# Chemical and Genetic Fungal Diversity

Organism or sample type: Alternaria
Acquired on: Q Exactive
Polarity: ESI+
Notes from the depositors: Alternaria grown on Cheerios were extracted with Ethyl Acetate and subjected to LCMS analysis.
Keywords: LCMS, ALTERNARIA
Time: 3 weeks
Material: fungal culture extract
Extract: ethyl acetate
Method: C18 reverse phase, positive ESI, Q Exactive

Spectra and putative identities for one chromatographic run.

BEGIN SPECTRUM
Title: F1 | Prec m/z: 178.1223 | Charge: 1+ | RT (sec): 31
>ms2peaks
178.1221, 1.000 [precursor]
161.0593, 0.127
160.0388, 0.062
150.0909, 0.078 [C9H12NO+ (C2H4 lost)]
144.0309, 0.068
136.0754, 0.039 [C8H10NO+ (C3H6 lost)]
136.0390, 0.104
135.0433, 0.044
135.0257, 0.095
133.0645, 0.095 [C9H9O+ (C2H7N lost)]
119.0488, 0.373 [C8H7O+ (C3H9N lost)]
105.0696, 0.050 [C8H9+ (C3H7NO lost)]
91.0540, 0.073 [C7H7+ (C4H9NO lost)]
58.0653, 0.159 [C3H8N+]
END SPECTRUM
Ion formula C11H16NO+; adduct and structure open. Confidence 0.96.
Possible structures for C11H16NO [M]+ (probability): (2-formylphenyl)methyl-trimethylazanium, C[N+](C)(C)Cc1ccccc1C=O: 0.25 | trimethyl(phenacyl)azanium, C[N+](C)(C)CC(=O)c1ccccc1: 0.04 | (3-formylphenyl)methyl-trimethylazanium, C[N+](C)(C)Cc1cccc(C=O)c1: 0.03 | other: 0.68

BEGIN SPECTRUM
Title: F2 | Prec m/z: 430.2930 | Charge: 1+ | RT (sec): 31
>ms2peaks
412.2840, 0.328 [C26H38NO3+ (H2O lost)]
399.1586, 0.237
394.2721, 0.077 [C26H36NO2+ (2 H2O lost)]
358.2372, 0.071 [C22H32NO3+ (C4H8O lost)]
340.2265, 0.111 [C22H30NO2+ (C4H10O2 lost)]
272.0809, 0.125
271.2064, 0.087
249.1055, 0.083
214.1069, 1.000 [C10H16NO4+]
196.0963, 0.081 [C10H14NO3+]
182.1172, 0.191 [C10H16NO2+]
170.1172, 0.261 [C9H16NO2+]
161.1321, 0.116 [C12H17+]
151.0725, 0.167
END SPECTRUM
[M+H]+ of C26H39NO4; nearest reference CCC(C)c1c(O)c(C(=O)C2C3C(C)CC(C)CC3C=CC2C2(C)OC2C)c(O)n1C, or a close isomer.

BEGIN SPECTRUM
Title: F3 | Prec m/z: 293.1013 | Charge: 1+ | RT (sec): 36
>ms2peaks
293.1014, 0.032 [precursor]
275.0908, 0.290 [C15H15O5+ (H2O lost)]
258.0836, 0.081
257.0802, 1.000 [C15H13O4+ (2 H2O lost)]
239.0696, 0.079 [C15H11O3+ (3 H2O lost)]
231.1011, 0.046 [C14H15O3+ (CH2O3 lost)]
229.0854, 0.263 [C14H13O3+ (CH2O2 + H2O lost)]
225.0543, 0.031 [C14H9O3+ (CH8O3 lost)]
213.0904, 0.056 [C14H13O2+ (CH4O4 lost)]
211.0749, 0.052 [C14H11O2+ (CH6O4 lost)]
201.0906, 0.084 [C13H13O2+ (C2H4O4 lost)]
198.0670, 0.036
197.0592, 0.038 [C13H9O2+ (C2H8O4 lost)]
69.0334, 0.032 [C4H5O+]
END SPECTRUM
C15H16O6, seen as [M+H]+. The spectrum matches Altenuene, COc1cc(O)c2c(c1)C1=CC(O)C(O)CC1(C)OC2=O (MSI level 2). A positional isomer or stereoisomer could give the same spectrum. Belongs to Organoheterocyclic compounds / Benzopyrans.

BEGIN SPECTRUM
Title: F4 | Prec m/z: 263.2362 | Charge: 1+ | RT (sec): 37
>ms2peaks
263.2364, 1.000 [precursor]
245.2258, 0.550 [C18H29+ (H2O lost)]
161.1320, 0.148 [C12H17+]
147.1165, 0.202 [C11H15+]
135.1165, 0.150 [C10H15+]
133.1008, 0.193 [C10H13+]
124.0389, 0.155
123.1165, 0.204 [C9H15+]
121.1009, 0.176 [C9H13+]
119.0853, 0.146 [C9H11+]
109.1010, 0.423 [C8H13+]
95.0853, 0.561 [C7H11+]
81.0698, 0.543 [C6H9+]
67.0542, 0.295 [C5H7+]
END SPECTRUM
Ion formula C18H31O+; adduct and structure open. Class: Fatty Acyls. Confidence 1.00.

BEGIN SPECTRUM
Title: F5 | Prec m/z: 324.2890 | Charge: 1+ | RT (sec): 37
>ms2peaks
324.2893, 0.163 [precursor]
276.9946, 0.084
273.0830, 0.120
240.9662, 0.252
226.9508, 0.113
212.9710, 0.086
121.1010, 0.085 [C9H13+]
109.1011, 0.100 [C8H13+]
95.0854, 0.197 [C7H11+]
83.0852, 0.124 [C6H11+]
81.0698, 0.170 [C6H9+]
69.0699, 0.113 [C5H9+]
67.0542, 0.101 [C5H7+]
62.0602, 1.000 [C2H8NO+]
END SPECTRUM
N-acylethanolamine; NAE 18:2; C20H37NO2; [M+H]+.

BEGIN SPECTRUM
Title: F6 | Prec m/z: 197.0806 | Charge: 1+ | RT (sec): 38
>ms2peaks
197.0805, 0.604 [precursor]
181.0854, 0.496
180.1014, 0.313
153.0905, 1.000 [C9H13O2+ (CO2 lost)]
142.0495, 0.462
139.0750, 0.256 [C8H11O2+ (C2H2O2 lost)]
139.0386, 0.374 [C7H7O3+ (C3H6O lost)]
137.0594, 0.444 [C8H9O2+ (C2H4O2 lost)]
125.0594, 0.341 [C7H9O2+ (C3H4O2 lost)]
125.0230, 0.543 [C6H5O3+ (C4H8O lost)]
115.0387, 0.154 [C5H7O3+ (C5H6O lost)]
111.0801, 0.153 [C7H11O+ (C3H2O3 lost)]
109.0645, 0.178 [C7H9O+ (C3H4O3 lost)]
81.0697, 0.166 [C6H9+]
END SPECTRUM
Ion formula C10H13O4+; adduct and structure open. Confidence 0.99.

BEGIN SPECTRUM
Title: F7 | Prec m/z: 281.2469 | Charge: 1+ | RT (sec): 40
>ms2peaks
263.2363, 0.469 [C18H31O+ (H2O lost)]
245.2258, 0.596 [C18H29+ (2 H2O lost)]
147.1164, 0.357 [C11H15+]
133.1009, 0.418 [C10H13+]
123.1165, 0.300 [C9H15+]
111.1165, 0.394 [C8H15+]
109.1009, 0.496 [C8H13+]
97.1010, 0.952 [C7H13+]
95.0853, 0.745 [C7H11+]
83.0853, 0.938 [C6H11+]
81.0697, 0.686 [C6H9+]
69.0698, 1.000 [C5H9+]
57.0700, 0.392 [C4H9+]
55.0544, 0.396 [C4H7+]
END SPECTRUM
Ion formula C18H33O2+; adduct and structure open. Class: Fatty Acyls. Confidence 1.00.

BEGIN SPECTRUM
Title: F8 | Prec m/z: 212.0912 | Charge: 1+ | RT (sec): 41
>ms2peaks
212.0915, 0.090 [precursor]
195.0981, 0.060
194.0806, 0.055 [C10H12NO3+ (H2O lost)]
181.0827, 0.057
170.0807, 0.291 [C8H12NO3+ (C2H2O lost)]
163.0722, 0.195
156.0651, 0.057 [C7H10NO3+ (C3H4O lost)]
153.0543, 0.046 [C8H9O3+ (C2H5NO lost)]
151.0723, 0.460
140.0339, 0.052 [C6H6NO3+ (C4H8O lost)]
128.0339, 0.128 [C5H6NO3+ (C5H8O lost)]
85.0646, 0.138 [C5H9O+]
70.0650, 0.056 [C4H8N+]
57.0700, 1.000 [C4H9+]
END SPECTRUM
Ion formula C10H14NO4+; adduct and structure open. Confidence 1.00.

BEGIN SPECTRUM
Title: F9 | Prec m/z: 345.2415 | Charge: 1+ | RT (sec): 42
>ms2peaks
295.2058, 0.283 [C21H27O+ (CH6O2 lost)]
246.1331, 0.689
191.1791, 0.353 [C14H23+]
189.1633, 0.293 [C14H21+]
155.0699, 0.550 [C8H11O3+]
135.1166, 0.308 [C10H15+]
123.1168, 0.256 [C9H15+]
123.0437, 0.963 [C7H7O2+]
121.1007, 0.323 [C9H13+]
109.1010, 0.875 [C8H13+]
102.0911, 0.814
95.0854, 0.265 [C7H11+]
95.0489, 1.000 [C6H7O+]
81.0698, 0.350 [C6H9+]
END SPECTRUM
Ion formula C22H33O3+; adduct and structure open. Class: Prenol lipids. Confidence 1.00.

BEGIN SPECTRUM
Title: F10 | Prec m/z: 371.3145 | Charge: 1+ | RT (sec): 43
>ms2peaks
165.1265, 0.051
147.0648, 0.942 [C6H11O4+]
141.0903, 0.043
129.0543, 1.000 [C6H9O3+]
123.0793, 0.043
111.0438, 0.713 [C6H7O2+]
101.0596, 0.815 [C5H9O2+]
97.1012, 0.152
95.0852, 0.061
83.0490, 0.141 [C5H7O+]
81.0695, 0.047
71.0854, 0.316 [C5H11+]
57.0701, 0.269 [C4H9+]
55.0545, 0.207 [C4H7+]
END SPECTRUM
Putatively Di(2-ethylhexyl) adipate (C22H42O4, [M+H]+): CCCCC(CC)COC(=O)CCCCC(=O)OCC(CC)CCCC. Class: Lipids and lipid-like molecules / Fatty Acyls.

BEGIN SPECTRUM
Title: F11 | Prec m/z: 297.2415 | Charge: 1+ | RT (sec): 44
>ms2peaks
279.2311, 1.000 [C18H31O2+ (H2O lost)]
147.1164, 0.347 [C11H15+]
135.1165, 0.363 [C10H15+]
121.1010, 0.446 [C9H13+]
109.1010, 0.562 [C8H13+]
107.0852, 0.354 [C8H11+]
99.0802, 0.612 [C6H11O+]
97.1010, 0.425 [C7H13+]
95.0853, 0.864 [C7H11+]
83.0853, 0.404 [C6H11+]
81.0697, 0.968 [C6H9+]
71.0854, 0.770 [C5H11+]
69.0698, 0.398 [C5H9+]
67.0542, 0.589 [C5H7+]
END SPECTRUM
Ion formula C18H33O3+; adduct and structure open. Confidence 1.00.

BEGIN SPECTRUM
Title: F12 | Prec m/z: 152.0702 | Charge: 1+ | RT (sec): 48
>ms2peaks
152.0697, 0.286 [precursor]
136.0390, 0.567 [C7H6NO2+ (CH4 lost)]
135.0801, 0.150
135.0438, 0.141 [C8H7O2+ (NH3 lost)]
129.9782, 0.093
125.0595, 0.102 [C7H9O2+ (HCN lost)]
111.9680, 0.127
111.0801, 0.144
110.0598, 1.000 [C6H8NO+ (C2H2O lost)]
107.0852, 0.127
107.0489, 0.097 [C7H7O+ (CH3NO lost)]
93.0696, 0.112 [C7H9+ (CHNO2 lost)]
83.0489, 0.130 [C5H7O+ (C3H3NO lost)]
79.0541, 0.139 [C6H7+ (C2H3NO2 lost)]
END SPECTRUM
Ion formula C8H10NO2+; adduct and structure open. Confidence 1.00.

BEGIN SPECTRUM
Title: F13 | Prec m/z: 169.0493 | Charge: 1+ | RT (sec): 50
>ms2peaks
169.0491, 1.000 [precursor]
151.0737, 0.038
151.0386, 0.133 [C8H7O3+ (H2O lost)]
146.9610, 0.076
128.9504, 0.062
125.0595, 0.021 [C7H9O2+ (CO2 lost)]
123.0801, 0.030
123.0437, 0.306 [C7H7O2+ (CH2O2 lost)]
109.0282, 0.075 [C6H5O2+ (C2H4O2 lost)]
107.0489, 0.049 [C7H7O+ (CH2O3 lost)]
95.0489, 0.060 [C6H7O+ (C2H2O3 lost)]
81.0697, 0.024 [C6H9+ (C2O4 lost)]
81.0333, 0.034 [C5H5O+ (C3H4O3 lost)]
79.0541, 0.172 [C6H7+ (C2H2O4 lost)]
END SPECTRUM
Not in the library, but it fragments like 2-(hydroxymethyl)benzoic acid (O=C(O)c1ccccc1CO) offset by +15.9949 = +O. Formula C8H8O4, [M+H]+. The link is tentative.

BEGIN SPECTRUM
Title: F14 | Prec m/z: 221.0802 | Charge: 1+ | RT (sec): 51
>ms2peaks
221.0801, 1.000 [precursor]
203.0696, 0.051 [C12H11O3+ (H2O lost)]
193.0856, 0.111 [C11H13O3+ (CO lost)]
191.0697, 0.042 [C11H11O3+ (CH2O lost)]
177.0540, 0.041 [C10H9O3+ (C2H4O lost)]
175.0750, 0.101 [C11H11O2+ (CH2O2 lost)]
165.0542, 0.041 [C9H9O3+ (C3H4O lost)]
149.0592, 0.025 [C9H9O2+ (C3H4O2 lost)]
147.0802, 0.028 [C10H11O+ (C2H2O3 lost)]
137.0231, 0.031 [C7H5O3+ (C5H8O lost)]
111.0438, 0.486 [C6H7O2+]
90.9764, 0.032
83.0489, 0.051 [C5H7O+]
69.0334, 0.317 [C4H5O+]
END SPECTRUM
Ion formula C12H13O4+; adduct and structure open. Confidence 0.99.

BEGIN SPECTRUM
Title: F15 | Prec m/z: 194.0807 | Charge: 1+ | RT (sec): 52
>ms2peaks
179.0698, 0.069
178.0858, 0.482
151.0750, 0.143 [C9H11O2+ (HNCO lost)]
150.0909, 0.136 [C9H12NO+ (CO2 lost)]
140.0338, 0.063 [C6H6NO3+ (C4H6 lost)]
137.0594, 1.000 [C8H9O2+ (C2H3NO lost)]
133.0645, 0.119 [C9H9O+ (CH3NO2 lost)]
122.0962, 0.069 [C8H12N+ (C2O3 lost)]
113.9634, 0.095
112.0754, 0.082 [C6H10NO+ (C4H2O2 lost)]
109.0645, 0.383 [C7H9O+ (C3H3NO2 lost)]
105.0697, 0.065 [C8H9+ (C2H3NO3 lost)]
81.0697, 0.343 [C6H9+]
69.0698, 0.052 [C5H9+]
END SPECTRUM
Ion formula C10H12NO3+; adduct and structure open. Confidence 0.96.

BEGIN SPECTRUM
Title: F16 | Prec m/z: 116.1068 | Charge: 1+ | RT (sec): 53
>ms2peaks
116.1067, 1.000 [precursor]
99.0439, 0.022
98.0962, 0.078 [C6H12N+ (H2O lost)]
98.0598, 0.018
88.0754, 0.023 [C4H10NO+ (C2H4 lost)]
87.0675, 0.019
73.0646, 0.017 [C4H9O+ (C2H5N lost)]
72.0807, 0.021 [C4H10N+ (C2H4O lost)]
71.0490, 0.016 [C4H7O+ (C2H7N lost)]
70.0650, 0.101 [C4H8N+ (C2H6O lost)]
69.0698, 0.076 [C5H9+ (CH5NO lost)]
57.0700, 0.297 [C4H9+ (C2H5NO lost)]
57.0337, 0.060 [C3H5O+ (C3H9N lost)]
56.9649, 0.018
END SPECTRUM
Ion formula C6H14NO+; adduct and structure open. Confidence 1.00.

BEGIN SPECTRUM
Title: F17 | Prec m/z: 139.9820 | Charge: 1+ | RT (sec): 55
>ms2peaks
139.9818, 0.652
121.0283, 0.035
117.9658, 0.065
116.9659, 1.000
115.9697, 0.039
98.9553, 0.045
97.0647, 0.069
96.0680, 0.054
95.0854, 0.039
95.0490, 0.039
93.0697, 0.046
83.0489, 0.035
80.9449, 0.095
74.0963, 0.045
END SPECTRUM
No confident match or formula.

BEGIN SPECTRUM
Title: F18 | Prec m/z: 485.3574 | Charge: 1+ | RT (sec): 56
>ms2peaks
485.3569, 1.000 [precursor]
385.2687, 0.090 [C20H37N2O5+]
309.8430, 0.022
302.1956, 0.156 [C15H28NO5+]
202.1067, 0.111 [C9H16NO4+]
184.1691, 0.501 [C11H22NO+]
162.0740, 0.022
128.1065, 0.048 [C7H14NO+]
123.1167, 0.027
102.0911, 0.888 [C5H12NO+]
84.0806, 0.040 [C5H10N+]
78.8956, 0.021
67.9546, 0.018
65.0552, 0.018
END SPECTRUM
C26H49N2O6+; most likely C26H48N2O6 as [M+H]+. No structure assigned. Confidence 0.98.
Possible structures for C26H48N2O6 [M+H]+ (probability): CC1(C)CC(OC(=O)CCC(=O)OC2CC(C)(C)N(CCO)C(C)(C)C2)CC(C)(C)N1CCO: 0.49 | CCON1C(C)(C)CC(OC(=O)CCC(=O)OC2CC(C)(C)N(OCC)C(C)(C)C2)CC1(C)C: 0.05 | other: 0.46

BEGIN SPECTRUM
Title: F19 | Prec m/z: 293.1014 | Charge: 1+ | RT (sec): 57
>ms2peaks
293.1018, 0.032 [precursor]
288.0518, 0.035
275.0908, 0.311 [C15H15O5+ (H2O lost)]
258.0836, 0.087
257.0802, 1.000 [C15H13O4+ (2 H2O lost)]
239.0696, 0.078 [C15H11O3+ (3 H2O lost)]
231.1010, 0.051 [C14H15O3+ (CH2O3 lost)]
229.0855, 0.250 [C14H13O3+ (CH2O2 + H2O lost)]
213.0906, 0.058 [C14H13O2+ (CH4O4 lost)]
211.0749, 0.048 [C14H11O2+ (CH6O4 lost)]
201.0904, 0.089 [C13H13O2+ (C2H4O4 lost)]
198.0674, 0.034
197.0594, 0.034 [C13H9O2+ (C2H8O4 lost)]
69.0334, 0.030 [C4H5O+]
END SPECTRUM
Neutral formula C15H16O6 ([M+H]+); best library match Altenuene, SMILES COc1cc(O)c2c(c1)C1=CC(O)C(O)CC1(C)OC2=O. Stereochemistry is not determined. Class: Organoheterocyclic compounds / Benzopyrans.

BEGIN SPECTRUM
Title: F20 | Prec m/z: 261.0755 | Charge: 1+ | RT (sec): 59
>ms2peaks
261.0753, 1.000 [precursor]
243.0644, 0.083 [C14H11O4+ (H2O lost)]
233.0804, 0.082 [C13H13O4+ (CO lost)]
232.0683, 0.025
219.0643, 0.075 [C12H11O4+ (C2H2O lost)]
217.0854, 0.158 [C13H13O3+ (CO2 lost)]
216.0174, 0.067
215.0699, 0.057 [C13H11O3+ (CH2O2 lost)]
205.0855, 0.187 [C12H13O3+ (C2O2 lost)]
198.0062, 0.025
196.1019, 0.037
191.0696, 0.031 [C11H11O3+ (C3H2O2 lost)]
187.0750, 0.060 [C12H11O2+ (C2H2O3 lost)]
177.0906, 0.219 [C11H13O2+ (C3O3 lost)]
END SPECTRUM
C14H13O5+; most likely C14H12O5 as [M+H]+. No structure assigned. Confidence 0.71.
Possible structures for C14H12O5 [M+H]+ (probability): COc1cc(O)c2c(=O)oc3c(c2c1)C(=O)CC3C: 0.05 | 1-deoxyrubralactone, COc1cc(O)c2c(=O)oc3c(c2c1)C(C)CC3=O: 0.05 | 6-hydroxy-2,3,8-trimethyl-4-oxochromene-5,7-dicarbaldehyde, Cc1oc2c(C)c(C=O)c(O)c(C=O)c2c(=O)c1C: 0.04 | other: 0.86

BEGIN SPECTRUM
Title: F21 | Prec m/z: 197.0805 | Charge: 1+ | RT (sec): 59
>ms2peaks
197.0805, 0.630 [precursor]
181.0854, 0.482
180.1014, 0.295
153.0905, 1.000 [C9H13O2+ (CO2 lost)]
142.0495, 0.448
139.0749, 0.244 [C8H11O2+ (C2H2O2 lost)]
139.0386, 0.359 [C7H7O3+ (C3H6O lost)]
137.0594, 0.482 [C8H9O2+ (C2H4O2 lost)]
125.0593, 0.324 [C7H9O2+ (C3H4O2 lost)]
125.0230, 0.514 [C6H5O3+ (C4H8O lost)]
115.0387, 0.157 [C5H7O3+ (C5H6O lost)]
111.0801, 0.148 [C7H11O+ (C3H2O3 lost)]
109.0645, 0.206 [C7H9O+ (C3H4O3 lost)]
81.0697, 0.175 [C6H9+]
END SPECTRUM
Ion formula C10H13O4+; adduct and structure open. Confidence 0.99.

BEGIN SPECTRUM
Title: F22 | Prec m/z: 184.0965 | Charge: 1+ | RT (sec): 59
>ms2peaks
184.0963, 1.000 [precursor]
167.0698, 0.237 [C9H11O3+ (NH3 lost)]
166.0857, 0.103 [C9H12NO2+ (H2O lost)]
157.0855, 0.055 [C8H13O3+ (HCN lost)]
142.0859, 0.034 [C7H12NO2+ (C2H2O lost)]
142.0494, 0.030 [C6H8NO3+ (C3H6 lost)]
139.0750, 0.415 [C8H11O2+ (CH3NO lost)]
125.0594, 0.294 [C7H9O2+ (C2H5NO lost)]
122.0597, 0.069 [C7H8NO+ (C2H6O2 lost)]
121.0646, 0.036 [C8H9O+ (CH5NO2 lost)]
111.0801, 0.027 [C7H11O+ (C2H3NO2 lost)]
97.0646, 0.042 [C6H9O+ (C3H5NO2 lost)]
84.9595, 0.048
80.0493, 0.038 [C5H6N+]
END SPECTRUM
C9H14NO3+; most likely C9H13NO3 as [M+H]+. No structure assigned. Confidence 0.90.
Possible structures for C9H13NO3 [M+H]+ (probability): 3-Aipta, CC(=O)C1=C(O)C(C(C)C)NC1=O: 0.15 | other: 0.85

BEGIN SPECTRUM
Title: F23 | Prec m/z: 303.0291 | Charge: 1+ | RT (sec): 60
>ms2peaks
285.0186, 0.438 [C12H11Cl2N2O2+ (H2O lost)]
273.0186, 0.930 [C11H11Cl2N2O2+ (CH2O lost)]
255.0080, 0.217 [C11H9Cl2N2O+ (CH4O2 lost)]
219.0314, 0.275 [C11H8ClN2O+ (CH5ClO2 lost)]
206.0363, 0.161 [C11H9ClNO+ (CH4ClNO2 lost)]
176.0700, 0.165 [C10H10NO2+]
175.0864, 0.191 [C10H11N2O+]
163.0862, 0.315 [C9H11N2O+]
162.0781, 0.166 [C9H10N2O+•]
158.0597, 0.317 [C10H8NO+]
146.0597, 0.295 [C9H8NO+]
130.0649, 0.223 [C9H8N+]
118.0648, 0.257 [C8H8N+]
113.0594, 1.000 [C6H9O2+]
END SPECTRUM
C12H13Cl2N2O3+; most likely C12H12Cl2N2O3 as [M+H]+. No structure assigned. Confidence 0.91.

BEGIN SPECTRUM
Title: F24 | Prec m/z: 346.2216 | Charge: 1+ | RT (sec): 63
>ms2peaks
346.2210, 0.341 [precursor]
189.1631, 0.030
155.0702, 0.044 [C8H11O3+]
145.0493, 0.046 [C6H9O4+]
128.1067, 0.037
123.1165, 0.201 [C9H15+]
123.0438, 0.085 [C7H7O2+]
121.1009, 0.035
109.1010, 0.075 [C8H13+]
102.0911, 1.000 [C5H12NO+]
95.0853, 0.037
95.0489, 0.093 [C6H7O+]
81.0697, 0.071 [C6H9+]
62.0601, 0.056 [C2H8NO+]
END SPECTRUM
Ion formula probably C17H32NO6+. Confidence 0.81.

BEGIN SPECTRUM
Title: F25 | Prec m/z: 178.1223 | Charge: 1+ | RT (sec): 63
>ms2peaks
178.1221, 1.000 [precursor]
161.0593, 0.236
160.0389, 0.099
151.0750, 0.073
150.0908, 0.127 [C9H12NO+ (C2H4 lost)]
137.0595, 0.082
136.0754, 0.086 [C8H10NO+ (C3H6 lost)]
136.0390, 0.081
133.0645, 0.170 [C9H9O+ (C2H7N lost)]
119.0489, 0.406 [C8H7O+ (C3H9N lost)]
105.0697, 0.086 [C8H9+ (C3H7NO lost)]
95.0489, 0.106 [C6H7O+ (C5H9N lost)]
91.0540, 0.096 [C7H7+ (C4H9NO lost)]
58.0653, 0.166 [C3H8N+]
END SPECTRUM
Ion formula C11H16NO+; adduct and structure open. Confidence 0.96.
Possible structures for C11H16NO [M]+ (probability): (2-formylphenyl)methyl-trimethylazanium, C[N+](C)(C)Cc1ccccc1C=O: 0.25 | trimethyl(phenacyl)azanium, C[N+](C)(C)CC(=O)c1ccccc1: 0.04 | (3-formylphenyl)methyl-trimethylazanium, C[N+](C)(C)Cc1cccc(C=O)c1: 0.03 | other: 0.68

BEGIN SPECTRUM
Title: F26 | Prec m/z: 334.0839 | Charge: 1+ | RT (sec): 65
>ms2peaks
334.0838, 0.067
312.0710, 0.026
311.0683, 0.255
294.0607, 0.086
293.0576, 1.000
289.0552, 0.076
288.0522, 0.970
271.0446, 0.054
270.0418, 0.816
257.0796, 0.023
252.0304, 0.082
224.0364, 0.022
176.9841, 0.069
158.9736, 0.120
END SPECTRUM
No annotation.

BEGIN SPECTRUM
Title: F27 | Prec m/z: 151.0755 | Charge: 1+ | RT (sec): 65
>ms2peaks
151.0737, 0.681 [precursor]
133.1009, 0.059
128.0190, 0.076
123.0801, 0.116 [C8H11O+ (CO lost)]
123.0438, 1.000 [C7H7O2+ (C2H4 lost)]
110.0598, 0.779
109.0647, 0.059 [C7H9O+ (C2H2O lost)]
107.0853, 0.059 [C8H11+ (CO2 lost)]
105.0697, 0.128 [C8H9+ (CH2O2 lost)]
95.0853, 0.084 [C7H11+ (C2O2 lost)]
95.0490, 0.067 [C6H7O+ (C3H4O lost)]
84.0555, 0.085
81.0697, 0.070 [C6H9+ (C3H2O2 lost)]
67.0542, 0.055 [C5H7+ (C4H4O2 lost)]
END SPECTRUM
Ion formula C9H11O2+; adduct and structure open. Confidence 0.94.

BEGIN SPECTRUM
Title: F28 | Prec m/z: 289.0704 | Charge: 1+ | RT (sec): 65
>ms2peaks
289.0701, 1.000 [precursor]
272.0630, 0.057
271.0597, 0.679 [C15H11O5+ (H2O lost)]
245.0803, 0.077 [C14H13O4+ (CO2 lost)]
243.0647, 0.333 [C14H11O4+ (CH2O2 lost)]
237.9076, 0.078
227.0705, 0.070 [C14H11O3+ (CH2O3 lost)]
220.9346, 0.046
217.0859, 0.045 [C13H13O3+ (C2O3 lost)]
215.0699, 0.170 [C13H11O3+ (C2H2O3 lost)]
187.0750, 0.085 [C12H11O2+]
114.0630, 0.063
113.0593, 0.111
90.9765, 0.138
END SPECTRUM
C15H13O6+; most likely C15H12O6 as [M+H]+. No structure assigned. Confidence 0.97.
Possible structures for C15H12O6 [M+H]+ (probability): Dehydroaltenusin, COc1cc(O)c2c(c1)C1=CC(=O)C(O)=CC1(C)OC2=O: 0.30 | COc1cc(O)c2c(c1)C1(C=C(O)C(=O)C=C1C)OC2=O: 0.12 | Alterlactone, COc1cc(O)c2c(c1)-c1cc(O)c(O)cc1COC2=O: 0.07 | COc1cc(O)c2c(c1)C(=O)C1=C(C(=O)OC(C)C1)C2=O: 0.03 | other: 0.48

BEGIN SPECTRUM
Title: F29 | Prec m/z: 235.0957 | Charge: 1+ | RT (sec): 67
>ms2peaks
235.0955, 0.663 [precursor]
218.0886, 0.068
217.0852, 1.000 [C13H13O3+ (H2O lost)]
217.0492, 0.057
207.0647, 0.159 [C11H11O4+ (C2H4 lost)]
193.0492, 0.055 [C10H9O4+ (C3H6 lost)]
191.0699, 0.262 [C11H11O3+ (C2H4O lost)]
189.0905, 0.371 [C12H13O2+ (CH2O2 lost)]
185.0592, 0.179 [C12H9O2+ (CH6O2 lost)]
175.0749, 0.320 [C11H11O2+ (C2H4O2 lost)]
174.0670, 0.110 [C11H10O2+•]
161.0957, 0.161 [C11H13O+ (C2H2O3 lost)]
161.0593, 0.041 [C10H9O2+ (C3H6O2 lost)]
129.0696, 0.037
END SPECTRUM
Ion formula C13H15O4+; adduct and structure open. Confidence 1.00.

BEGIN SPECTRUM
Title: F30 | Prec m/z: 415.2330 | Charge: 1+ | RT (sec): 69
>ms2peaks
415.2326, 0.068 [precursor]
312.1697, 0.435 [C18H22N3O2+]
302.1482, 0.117
256.1794, 0.261 [C16H22N3+]
217.0962, 0.064 [C12H13N2O2+]
214.1063, 0.140
199.1432, 0.122 [C10H19N2O2+]
189.1010, 0.076 [C11H13N2O+]
171.1487, 0.223 [C9H19N2O+]
170.1171, 0.065
132.0804, 0.069 [C9H10N+]
119.0851, 0.075
86.0960, 0.149 [C5H12N+]
58.0653, 1.000 [C3H8N+]
END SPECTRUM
Formula C22H30N4O4, ion [M+H]+. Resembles Tentoxin (CC(C)CC1NC(=O)C(C)N(C)C(=O)CNC(=O)C(=Cc2ccccc2)N(C)C1=O) but not peak for peak; possibly an isomer.

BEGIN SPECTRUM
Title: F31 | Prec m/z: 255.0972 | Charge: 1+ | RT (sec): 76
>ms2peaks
237.0858, 0.410 [C11H13N2O4+ (H2O lost)]
207.0757, 0.123 [C10H11N2O3+ (CH4O2 lost)]
195.0762, 0.635 [C9H11N2O3+ (C2H4O2 lost)]
177.0656, 0.290 [C9H9N2O2+ (C2H6O3 lost)]
173.0831, 0.177
165.0655, 1.000 [C8H9N2O2+ (C3H6O3 lost)]
131.0727, 0.340 [C9H9N+•]
121.1012, 0.075 [C9H13+]
97.1011, 0.087 [C7H13+]
95.0853, 0.111 [C7H11+]
83.0854, 0.091 [C6H11+]
81.0698, 0.099 [C6H9+]
69.0698, 0.094 [C5H9+]
57.0701, 0.129 [C4H9+]
END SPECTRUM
Ion formula C11H15N2O5+; adduct and structure open. Class: Benzene and substituted derivatives. Confidence 1.00.

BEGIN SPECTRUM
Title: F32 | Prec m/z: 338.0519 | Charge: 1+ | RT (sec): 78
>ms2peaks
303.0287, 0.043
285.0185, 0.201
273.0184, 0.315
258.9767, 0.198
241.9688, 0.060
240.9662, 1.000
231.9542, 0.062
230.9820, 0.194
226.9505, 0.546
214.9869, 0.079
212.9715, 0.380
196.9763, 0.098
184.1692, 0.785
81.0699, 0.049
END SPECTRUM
Not annotated.

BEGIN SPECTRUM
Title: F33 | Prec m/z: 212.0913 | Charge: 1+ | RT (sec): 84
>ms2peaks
212.0918, 0.111 [precursor]
195.0647, 0.053 [C10H11O4+ (NH3 lost)]
194.0807, 0.054 [C10H12NO3+ (H2O lost)]
170.0807, 0.375 [C8H12NO3+ (C2H2O lost)]
167.0699, 0.040 [C9H11O3+ (CH3NO lost)]
156.0651, 0.073 [C7H10NO3+ (C3H4O lost)]
153.0542, 0.061 [C8H9O3+ (C2H5NO lost)]
151.0724, 0.422
140.0339, 0.069 [C6H6NO3+ (C4H8O lost)]
128.0339, 0.130 [C5H6NO3+ (C5H8O lost)]
125.0593, 0.047 [C7H9O2+ (C3H5NO2 lost)]
85.0646, 0.148 [C5H9O+]
70.0651, 0.064 [C4H8N+]
57.0701, 1.000 [C4H9+]
END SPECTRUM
Ion formula C10H14NO4+; adduct and structure open. Confidence 1.00.
